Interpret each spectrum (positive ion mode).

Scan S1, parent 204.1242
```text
- {85.0293, 999} "C4H5O2+ (C5H13NO2 lost)"
- {100.0222, 333}
- {144.1029, 105} "C7H14NO2+ (C2H4O2 lost)"
- {146.0281, 71}
- {204.1247, 56} "precursor"
- {84.0820, 49} "C5H10N+ (C4H8O4 lost)"
- {86.0325, 42}
- {129.0796, 33}
- {145.0499, 33}
- {101.0251, 19}
- {84.0456, 16}
- {116.0712, 14}
- {138.0548, 13}
- {128.0410, 12}
- {158.1300, 11}
- {100.0774, 11}
```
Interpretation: The ion is C9H18NO4+. (p = 1.00). RT = 0.6 min

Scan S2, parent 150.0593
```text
- {84.0452, 999} "C4H6NO+ (CH6OS lost)"
- {135.0313, 579}
- {110.0353, 441}
- {87.0266, 411} "C4H7S+ (CH5NO2 lost)"
- {133.0324, 323} "C5H9O2S+ (NH3 lost)"
- {102.0560, 199} "C4H8NO2+ (CH4S lost)"
- {104.0529, 191} "C4H10NS+ (CH2O2 lost)"
- {136.0146, 190}
- {85.0285, 151} "C4H5O2+ (CH7NS lost)"
- {85.0115, 148} "C4H5S+ (CH7NO2 lost)"
- {82.0413, 74}
- {81.0088, 70}
- {85.0474, 63}
- {105.0015, 58} "C3H5O2S+ (C2H7N lost)"
- {90.0379, 54} "C3H8NS+ (C2H4O2 lost)"
- {77.0072, 50}
- {84.0834, 46}
- {103.0596, 45}
```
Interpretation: The ion is C5H12NO2S+. Class: Carboxylic acids and derivatives. (p = 1.00). RT = 0.7 min

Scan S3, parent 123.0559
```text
- {80.0501, 999} "C5H6N+ (HNCO lost)"
- {123.0559, 540} "precursor"
- {78.0348, 456} "C5H4N+ (CH3NO lost)"
- {96.0452, 243} "C5H6NO+ (HCN lost)"
- {81.0534, 79}
- {77.0396, 41}
- {79.0445, 32}
- {106.0340, 30}
- {111.0366, 23}
- {97.0508, 20}
```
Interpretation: Nicotinamide, NC(=O)c1cccnc1; C6H6N2O, [M+H]+. No standard was run. (p = 0.91). RT = 0.9 min.
Structure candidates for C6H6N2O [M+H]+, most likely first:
  0.91 Nicotinamide, NC(=O)c1cccnc1
  0.09 something else

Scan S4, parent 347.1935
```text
- {130.0504, 999} "C5H8NO3+"
- {173.1292, 842} "C8H17N2O2+ (C6H10N2O4 lost)"
- {86.0969, 542} "C5H12N+"
- {147.0777, 408} "C5H11N2O3+"
- {187.1452, 293} "C9H19N2O2+ (C5H8N2O4 lost)"
- {84.0451, 284} "C4H6NO+"
- {129.1027, 265}
- {136.0626, 256}
- {147.1135, 176} "C6H15N2O2+"
- {141.0671, 173} "C6H9N2O2+"
- {84.0827, 161}
- {152.0569, 149} "C4H10NO5+ (C10H17N3O lost)"
- {102.0559, 142} "C4H8NO2+"
- {175.1206, 135} "C6H15N4O2+ (C8H12O4 lost)"
- {110.0718, 128} "C5H8N3+"
- {87.0561, 115} "C3H7N2O+"
- {130.0869, 114} "C6H12NO2+"
- {172.0724, 101} "C6H10N3O3+ (C8H17NO3 lost)"
- {128.1063, 93}
- {143.1202, 90}
- {113.0728, 87}
- {174.1308, 79}
- {169.1351, 73} "C9H17N2O+ (C5H10N2O5 lost)"
- {131.0808, 72}
- {127.0533, 68}
- {116.0728, 68}
- {181.0613, 67} "C8H9N2O3+ (C6H18N2O3 lost)"
- {112.0874, 65} "C5H10N3+"
- {101.0722, 64} "C4H9N2O+"
- {142.0654, 63} "C10H8N+"
- {142.1223, 57}
- {167.0814, 57}
- {158.0945, 55}
- {260.1961, 53}
- {83.0609, 52} "C4H7N2+"
- {115.0876, 50} "C5H11N2O+"
```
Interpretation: C14H27N4O6+; most likely C14H26N4O6 as [M+H]+. No structure assigned. (p = 0.96). RT = 1.1 min

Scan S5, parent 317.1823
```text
- {130.0504, 999} "C5H8NO3+ (C8H17N3O2 lost)"
- {143.1189, 697} "C7H15N2O+ (C6H10N2O4 lost)"
- {86.0968, 456} "C5H12N+"
- {136.0633, 344} "C7H8N2O+•"
- {147.0764, 332} "C5H11N2O3+ (C8H14N2O2 lost)"
- {84.0811, 260} "C5H10N+"
- {129.1029, 225}
- {84.0455, 222} "C4H6NO+"
- {155.0820, 130} "C7H11N2O2+ (C6H14N2O3 lost)"
- {154.0965, 117}
- {110.0719, 114} "C5H8N3+"
- {130.0868, 102} "C6H12NO2+ (C7H13N3O3 lost)"
- {152.0588, 96}
- {127.0516, 89} "C5H7N2O2+ (C8H18N2O3 lost)"
- {175.1232, 81} "C11H15N2+ (C2H10N2O5 lost)"
- {144.1203, 77}
- {127.0858, 68}
- {187.1417, 68}
- {173.1286, 67} "C8H17N2O2+ (C5H8N2O3 lost)"
- {101.0705, 64}
- {135.0305, 60}
- {139.0884, 58} "C7H11N2O+ (C6H14N2O4 lost)"
- {183.1157, 56}
- {201.1242, 56} "C9H17N2O3+ (C4H8N2O2 lost)"
- {102.0544, 53}
- {153.0434, 50}
- {119.0350, 46}
- {153.0636, 45}
- {255.1462, 45} "C11H19N4O3+ (C2H6O2 lost)"
- {141.1020, 40}
- {137.0603, 40}
- {112.0517, 39}
- {169.1018, 39}
```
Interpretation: C13H25N4O5+; most likely C13H24N4O5 as [M+H]+. No structure assigned. (p = 0.99). RT = 1.1 min.
Structure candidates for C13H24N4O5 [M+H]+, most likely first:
  0.10 Gly-Ile-Gln, CCC(C)C(NC(=O)CN)C(=O)NC(CCC(N)=O)C(=O)O
  0.08 Gly-Leu-Gln, CC(C)CC(NC(=O)CN)C(=O)NC(CCC(N)=O)C(=O)O
  0.82 something else

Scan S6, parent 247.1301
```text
- {84.0458, 999} "C4H6NO+ (C6H13NO4 lost)"
- {184.0972, 632} "C9H14NO3+ (CH5NO2 lost)"
- {84.0814, 415} "C5H10N+ (C5H9NO5 lost)"
- {120.0806, 239}
- {156.1029, 200} "C8H14NO2+ (C2H5NO3 lost)"
- {130.0862, 177} "C6H12NO2+ (C4H7NO3 lost)"
- {110.0723, 172}
- {129.1034, 171}
- {130.0494, 167}
- {175.1188, 153}
- {156.0774, 147}
- {91.0552, 120} "C7H7+ (C3H12N2O5 lost)"
- {118.0873, 110} "C5H12NO2+ (C5H7NO3 lost)"
- {136.0802, 103}
- {83.0625, 101}
- {86.0970, 100} "C5H12N+ (C5H7NO5 lost)"
- {167.0789, 86}
- {230.1068, 81}
- {116.0726, 70}
- {121.0855, 70}
- {138.0923, 67} "C8H12NO+ (C2H7NO4 lost)"
- {197.1121, 62}
- {102.0559, 55} "C4H8NO2+ (C6H11NO3 lost)"
```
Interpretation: C10H19N2O5+; most likely C10H18N2O5 as [M+H]+. No structure assigned. Class: Carboxylic acids and derivatives. (p = 0.96). RT = 1.2 min.
Structure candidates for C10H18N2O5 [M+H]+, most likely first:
  0.45 gamma-glutamylvaline, CC(C)C(NC(=O)CCC(N)C(=O)O)C(=O)O
  0.05 2-amino-5-[[(1S)-1-carboxybutyl]amino]-5-oxopentanoic acid, CCCC(NC(=O)CCC(N)C(=O)O)C(=O)O
  0.50 something else

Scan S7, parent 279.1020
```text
- {84.0455, 999} "C4H6NO+ (C6H13NO4S lost)"
- {133.0324, 953} "C5H9O2S+ (C5H10N2O3 lost)"
- {104.0530, 603} "C4H10NS+ (C6H9NO5 lost)"
- {168.0662, 457} "C8H10NO3+ (C2H9NO2S lost)"
- {150.0585, 300} "C5H12NO2S+ (C5H7NO3 lost)"
- {120.0808, 266}
- {110.0710, 253}
- {84.0826, 225}
- {102.0554, 181} "C4H8NO2+ (C6H11NO3S lost)"
- {86.0972, 164}
- {129.1021, 150}
- {130.0514, 147} "C5H8NO3+ (C5H11NO2S lost)"
- {136.0763, 130}
- {185.0933, 100}
- {122.0602, 98} "C7H8NO+ (C3H11NO4S lost)"
- {216.0691, 96} "C9H14NO3S+ (CH5NO2 lost)"
- {170.0661, 92}
- {87.0279, 85}
- {130.0872, 84}
- {91.0537, 75}
- {156.0786, 75}
- {134.0360, 67}
- {135.0270, 53}
- {85.0307, 49}
- {131.0166, 48} "C5H7O2S+ (C5H12N2O3 lost)"
- {85.0854, 47}
- {222.1254, 46}
- {103.0582, 45}
- {141.0687, 43}
- {262.0758, 43} "C10H16NO5S+ (NH3 lost)"
- {85.0493, 42}
- {114.0547, 42}
- {143.1225, 42}
- {147.1151, 42}
- {214.0724, 40}
- {237.1469, 37}
```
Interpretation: [M+H]+ of C10H18N2O5S. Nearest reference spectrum gamma-Glutamylmethionine, CSCCC(NC(=O)CCC(N)C(=O)O)C(=O)O; the fit is partial, so an isomer is as likely. Compound class: Carboxylic acids and derivatives. RT = 1.3 min

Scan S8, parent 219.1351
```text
- {86.0972, 999} "C5H12N+ (C4H7NO4 lost)"
- {132.1009, 251}
- {110.0718, 193}
- {173.1306, 151} "C8H17N2O2+ (CH2O2 lost)"
- {156.0790, 107}
- {84.0815, 101} "C5H10N+ (C4H9NO4 lost)"
- {130.0654, 80} "C9H8N+ (H11NO4 lost)"
- {87.1019, 54}
- {103.0553, 49} "C8H7+ (CH12N2O4 lost)"
- {120.0819, 48}
- {157.0788, 46}
- {93.0452, 45} "C5H5N2+ (C4H14O4 lost)"
```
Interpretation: C9H19N2O4+; most likely C9H18N2O4 as [M+H]+. No structure assigned. Class: Carboxylic acids and derivatives. (p = 0.96). RT = 1.5 min.
Structure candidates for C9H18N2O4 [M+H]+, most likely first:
  0.30 Serylleucine, CC(C)CC(NC(=O)C(N)CO)C(=O)O
  0.06 Ser-Ile, CCC(C)C(NC(=O)C(N)CO)C(=O)O
  0.64 something else

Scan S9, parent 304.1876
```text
- {86.0975, 999} "C5H12N+"
- {110.0726, 482} "C5H8N3+ (C8H18O5 lost)"
- {157.1344, 354} "C8H17N2O+ (C5H9NO4 lost)"
- {84.0818, 177} "C5H10N+"
- {187.1453, 150} "C9H19N2O2+ (C4H7NO3 lost)"
- {129.1034, 133}
- {136.0778, 131}
- {155.0813, 124}
- {127.0503, 112} "C5H7N2O2+ (C8H19NO3 lost)"
- {143.1183, 107} "C7H15N2O+ (C6H11NO4 lost)"
- {127.0864, 104}
- {195.0885, 101}
- {130.0874, 100} "C6H12NO2+ (C7H14N2O3 lost)"
- {120.0668, 98}
- {120.0801, 98}
- {158.0940, 92} "C6H12N3O2+ (C7H14O3 lost)"
- {215.1413, 88} "C10H19N2O3+ (C3H7NO2 lost)"
- {158.1380, 75}
- {212.1041, 73}
- {84.0457, 72} "C4H6NO+"
- {175.1228, 72}
- {116.0715, 71} "C5H10NO2+ (C8H16N2O3 lost)"
- {169.1319, 69}
- {227.1042, 58} "C10H15N2O4+ (C3H11NO lost)"
- {87.1009, 56}
- {167.0955, 54}
- {130.0523, 53}
- {122.0719, 52} "C6H8N3+ (C7H18O5 lost)"
- {147.1137, 48} "C6H15N2O2+ (C7H11NO3 lost)"
- {166.0699, 46}
- {95.0603, 45} "C5H7N2+"
- {139.0889, 45}
- {274.1319, 45}
- {101.0707, 44} "C4H9N2O+"
- {142.1174, 44}
- {132.1035, 43} "C6H14NO2+ (C7H12N2O3 lost)"
```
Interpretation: C13H26N3O5+; most likely C13H25N3O5 as [M+H]+. No structure assigned. Class: Polypeptides. (p = 0.95). RT = 1.5 min.
Structure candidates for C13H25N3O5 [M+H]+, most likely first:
  0.07 Ala-Ile-Thr, CCC(C)C(NC(=O)C(C)N)C(=O)NC(C(=O)O)C(C)O
  0.05 Ala-Leu-Thr, CC(C)CC(NC(=O)C(C)N)C(=O)NC(C(=O)O)C(C)O
  0.88 something else

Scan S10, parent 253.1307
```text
- {110.0717, 999} "C5H8N3+ (C6H9NO3 lost)"
- {84.0810, 389} "C5H10N+ (C6H7N3O3 lost)"
- {156.0778, 328} "C6H10N3O2+ (C5H7NO lost)"
- {136.0780, 237}
- {129.1031, 236}
- {130.0865, 217} "C6H12NO2+ (C5H5N3O lost)"
- {86.0973, 213} "C5H12N+ (C6H5N3O3 lost)"
- {137.0460, 138} "C5H5N4O+ (C6H12O2 lost)"
- {147.1133, 114}
- {119.0485, 110} "C6H5N3+•"
- {120.0819, 109}
- {91.0551, 88} "C7H7+ (C4H10N4O3 lost)"
- {93.0461, 82} "C5H5N2+ (C6H12N2O3 lost)"
- {204.1317, 67}
- {162.1052, 65}
- {111.0767, 54}
- {178.1358, 53} "C10H16N3+ (CHNO3 lost)"
- {95.0568, 50}
- {175.1183, 50}
```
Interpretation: C11H17N4O3+; most likely C11H16N4O3 as [M+H]+. No structure assigned. Class: Carboxylic acids and derivatives. (p = 0.92). RT = 1.7 min.
Structure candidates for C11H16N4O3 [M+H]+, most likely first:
  0.38 Histidylproline, NC(Cc1c[nH]cn1)C(=O)N1CCCC1C(=O)O
  0.13 Pro-His, O=C(O)C(Cc1cnc[nH]1)NC(=O)C1CCCN1
  0.49 something else

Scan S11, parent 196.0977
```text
- {136.0766, 999}
- {137.0604, 937} "C8H9O2+ (C2H5NO lost)"
- {91.0548, 794} "C7H7+ benzyl/tropylium"
- {119.0499, 535} "C8H7O+ (C2H7NO2 lost)"
- {107.0494, 147} "C7H7O+ hydroxybenzyl"
- {121.0289, 133} "C7H5O2+ (C3H9NO lost)"
- {120.0543, 72}
- {138.0652, 52}
- {118.0652, 50} "C8H8N+ (C2H6O3 lost)"
- {147.0459, 49} "C9H7O2+ (CH7NO lost)"
- {135.0476, 47}
- {151.0755, 46} "C9H11O2+ (CH3NO lost)"
- {84.0814, 44}
- {109.0651, 40} "C7H9O+ (C3H5NO2 lost)"
- {92.0581, 36}
- {108.0532, 32}
```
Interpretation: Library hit: Tyrosine methyl ester; C10H13NO3; [M+H]+; COC(=O)C(N)Cc1ccc(O)cc1. RT = 1.8 min

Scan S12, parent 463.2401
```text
- {187.1448, 999} "C9H19N2O2+"
- {231.0985, 350} "C9H15N2O5+"
- {215.1409, 202} "C10H19N2O3+"
- {188.1478, 141}
- {120.0659, 127}
- {129.1040, 100}
- {213.0876, 100} "C9H13N2O4+"
- {86.0974, 93} "C5H12N+"
- {130.0511, 89} "C5H8NO3+"
- {142.1234, 87} "C8H16NO+"
- {101.0722, 67} "C4H9N2O+"
- {143.1194, 51} "C7H15N2O+"
- {243.1351, 48} "C11H19N2O4+"
- {247.1119, 47}
- {84.0806, 41} "C5H10N+"
- {189.0888, 39}
- {102.0544, 37}
- {232.0977, 37}
- {84.0433, 32}
- {249.1129, 30}
- {152.0603, 29}
- {166.0865, 28}
- {136.0750, 27}
- {198.0878, 26}
- {201.1279, 23}
- {112.0570, 23}
- {125.0743, 22}
- {172.1104, 21}
- {344.1843, 21}
- {157.1313, 21}
```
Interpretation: The ion is C19H35N4O9+. Class: Polypeptides. (p = 1.00). RT = 2.1 min

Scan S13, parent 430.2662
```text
- {147.0773, 999} "C5H11N2O3+"
- {130.0512, 565} "C5H8NO3+"
- {171.1134, 482} "C8H15N2O2+"
- {86.0974, 371} "C5H12N+"
- {143.1188, 365} "C7H15N2O+"
- {260.1617, 278} "C11H22N3O4+ (C8H14N2O2 lost)"
- {129.1033, 226}
- {84.0447, 127} "C4H6NO+"
- {157.1357, 108}
- {84.0806, 80} "C5H10N+"
- {136.0751, 65}
- {110.0723, 61} "C5H8N3+"
- {173.1282, 55}
- {148.0805, 53}
- {243.1357, 52} "C11H19N2O4+ (C8H17N3O2 lost)"
- {172.1169, 51}
- {131.0560, 46}
- {120.0818, 45}
- {101.0711, 41} "C4H9N2O+"
- {102.0556, 41} "C4H8NO2+"
- {185.1299, 40} "C9H17N2O2+"
- {261.1635, 38}
- {212.1039, 37}
- {104.0529, 36}
- {150.0580, 36}
- {183.1149, 36}
- {226.1206, 35}
- {186.1271, 33}
- {185.0936, 33}
- {175.1233, 31}
- {284.1971, 31}
- {131.1180, 31}
- {169.0964, 31}
- {126.0656, 30}
- {147.1137, 30}
- {186.0898, 30}
```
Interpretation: C19H36N5O6+; most likely C19H35N5O6 as [M+H]+. No structure assigned. Class: Polypeptides. (p = 0.96). RT = 3.1 min.
Structure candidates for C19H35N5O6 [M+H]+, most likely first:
  0.09 CC(C)CC(NC(=O)C(NC(=O)C(C)N)C(C)C)C(=O)NC(CCC(N)=O)C(=O)O (in silico)
  0.03 CCC(C)C(NC(=O)C(NC(=O)C(C)N)C(C)C)C(=O)NC(CCC(N)=O)C(=O)O (in silico)
  0.88 something else

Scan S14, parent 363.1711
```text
- {129.1033, 999}
- {150.0595, 343} "C5H12NO2S+"
- {159.0778, 189} "C6H11N2O3+"
- {136.0765, 186}
- {157.0992, 157} "C7H13N2O2+"
- {207.0810, 152} "C7H15N2O3S+ (C7H12N2O2 lost)"
- {113.0715, 136} "C5H9N2O+"
- {133.0317, 131}
- {86.0971, 125} "C5H12N+"
- {84.0821, 111} "C5H10N+"
- {110.0719, 109} "C5H8N3+"
- {104.0545, 98} "C4H10NS+"
- {84.0460, 78}
- {120.0817, 72}
- {175.1200, 69} "C6H15N4O2+ (C8H12O3S lost)"
- {161.0754, 67} "C6H13N2OS+"
- {130.1060, 65}
- {130.0869, 60} "C6H12NO2+"
- {147.1128, 54} "C6H15N2O2+"
- {183.1131, 44} "C9H15N2O2+ (C5H12N2O3S lost)"
- {131.0809, 42}
- {345.1571, 40}
- {156.0781, 39}
- {158.0966, 37}
- {227.1037, 37}
- {201.1227, 37}
- {316.1321, 35}
- {217.1382, 34}
- {214.1221, 33}
- {119.0511, 32}
- {173.1283, 32}
- {172.1143, 31}
- {200.1375, 30}
- {226.1194, 29}
- {169.1344, 29}
- {143.1187, 28}
```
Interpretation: C14H27N4O5S+; most likely C14H26N4O5S as [M+H]+. No structure assigned. (p = 0.95). RT = 3.2 min.
Structure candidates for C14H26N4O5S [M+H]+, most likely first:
  0.17 CSCCC(NC(=O)CNC(=O)C(NC(=O)CN)C(C)C)C(=O)O (in silico)
  0.83 something else

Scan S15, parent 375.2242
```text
- {173.1294, 999} "C8H17N2O2+"
- {86.0972, 182} "C5H12N+"
- {201.1238, 120} "C9H17N2O3+ (C7H14N2O3 lost)"
- {175.1092, 116} "C7H15N2O3+"
- {128.1079, 79} "C7H14NO+"
- {174.1327, 77}
- {136.0765, 44}
- {129.1041, 39}
- {84.0814, 37}
- {87.0563, 25}
- {147.1134, 23}
- {185.1665, 23}
- {159.0786, 22}
- {84.0460, 19}
- {130.0868, 18}
- {244.1674, 17}
- {143.1197, 17}
- {110.0737, 16}
- {202.1286, 15}
- {373.2190, 14}
- {187.1074, 13}
- {105.0663, 12}
- {87.1008, 12}
- {187.0720, 11}
- {171.1138, 11}
- {197.1669, 11}
- {160.0806, 11}
- {120.0812, 10}
```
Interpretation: C16H31N4O6+; most likely C16H30N4O6 as [M+H]+. No structure assigned. (p = 0.97). RT = 3.2 min

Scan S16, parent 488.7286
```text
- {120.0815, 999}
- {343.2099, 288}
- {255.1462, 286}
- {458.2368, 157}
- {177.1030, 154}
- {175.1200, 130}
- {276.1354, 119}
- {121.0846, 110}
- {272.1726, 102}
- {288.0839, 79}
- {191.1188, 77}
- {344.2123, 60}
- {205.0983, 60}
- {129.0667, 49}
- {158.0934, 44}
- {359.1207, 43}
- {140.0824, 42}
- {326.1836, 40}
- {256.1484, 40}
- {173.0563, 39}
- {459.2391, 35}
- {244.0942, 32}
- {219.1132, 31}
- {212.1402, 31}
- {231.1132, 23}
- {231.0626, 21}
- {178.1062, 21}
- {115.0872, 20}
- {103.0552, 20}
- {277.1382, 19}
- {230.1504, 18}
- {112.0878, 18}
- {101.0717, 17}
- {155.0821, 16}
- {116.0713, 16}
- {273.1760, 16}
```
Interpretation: Not annotated. RT = 3.3 min

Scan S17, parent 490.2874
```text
- {242.1147, 999} "C10H16N3O4+"
- {185.0932, 711} "C8H13N2O3+"
- {143.1189, 626} "C7H15N2O+"
- {260.1253, 436} "C10H18N3O5+"
- {130.0871, 376} "C6H12NO2+"
- {86.0970, 319} "C5H12N+"
- {175.1096, 304} "C7H15N2O3+"
- {171.1137, 256} "C8H15N2O2+"
- {203.1039, 242} "C8H15N2O4+"
- {345.2146, 228} "C15H29N4O5+ (C6H11NO3 lost)"
- {198.0882, 141} "C8H12N3O3+"
- {243.1179, 137}
- {159.0773, 127} "C6H11N2O3+"
- {157.0981, 111} "C7H13N2O2+"
- {120.0817, 100}
- {129.1033, 96}
- {136.0764, 90}
- {141.0661, 89} "C6H9N2O2+"
- {373.2076, 84}
- {231.1711, 77} "C11H23N2O3+"
- {186.0966, 76}
- {169.0988, 71} "C8H13N2O2+"
- {283.1773, 64}
- {187.1463, 60} "C9H19N2O2+"
- {327.2029, 57}
- {216.0991, 56} "C8H14N3O4+"
- {272.1612, 54} "C12H22N3O4+"
- {110.0716, 53} "C5H8N3+"
- {261.1288, 52}
- {224.1047, 52} "C10H14N3O3+"
- {144.1223, 51}
- {201.1247, 51} "C9H17N2O3+"
- {244.1677, 49} "C11H22N3O3+"
- {141.1033, 49} "C7H13N2O+"
- {118.0872, 43} "C5H12NO2+"
- {173.1277, 41}
```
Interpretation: C21H40N5O8+; most likely C21H39N5O8 as [M+H]+. No structure assigned. Class: Polypeptides. (p = 0.96). RT = 3.6 min

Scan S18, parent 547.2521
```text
- {110.0721, 999} "C5H8N3+"
- {303.1461, 399}
- {547.2507, 264} "precursor"
- {239.1151, 157}
- {382.1725, 135} "C16H24N5O6+ (C9H11NO2 lost)"
- {211.1207, 110} "C9H15N4O2+"
- {285.1357, 84}
- {167.0932, 84}
- {354.1779, 82} "C15H24N5O5+ (C10H11NO3 lost)"
- {304.1489, 75}
- {156.0774, 70} "C6H10N3O2+"
- {364.1626, 65} "C16H22N5O5+ (C9H13NO3 lost)"
- {404.1931, 64}
- {111.0744, 62}
- {227.1034, 62} "C10H15N2O4+"
- {257.1386, 59}
- {195.0882, 52}
- {193.1092, 46}
- {138.0671, 44} "C6H8N3O+"
- {400.1836, 36}
- {209.0934, 35}
- {166.0622, 35}
- {222.0881, 33}
- {318.1569, 32}
- {529.2411, 31}
- {129.1034, 31}
- {221.1041, 28}
- {511.2298, 27}
- {336.1676, 27}
- {383.1776, 27}
- {120.0814, 26}
- {86.0969, 25}
- {212.1193, 21}
- {310.1508, 20}
- {126.0552, 19}
- {355.1816, 18}
```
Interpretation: C25H35N6O8+; most likely C25H34N6O8 as [M+H]+. No structure assigned. Class: Polypeptides. (p = 0.99). RT = 3.6 min

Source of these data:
Organism or sample type: Kyphosus
Instrument: maXis
Method: polar C18, ESI positive, DDA, maXis HD
Material: gut digesta
Extract: 50% MeOH/H2O
Gut section: pyloric caeca
Title: Fishgut Samples from Kona June 2019
Keywords: fish, gut, GI tract, pyloric caecum, stomach
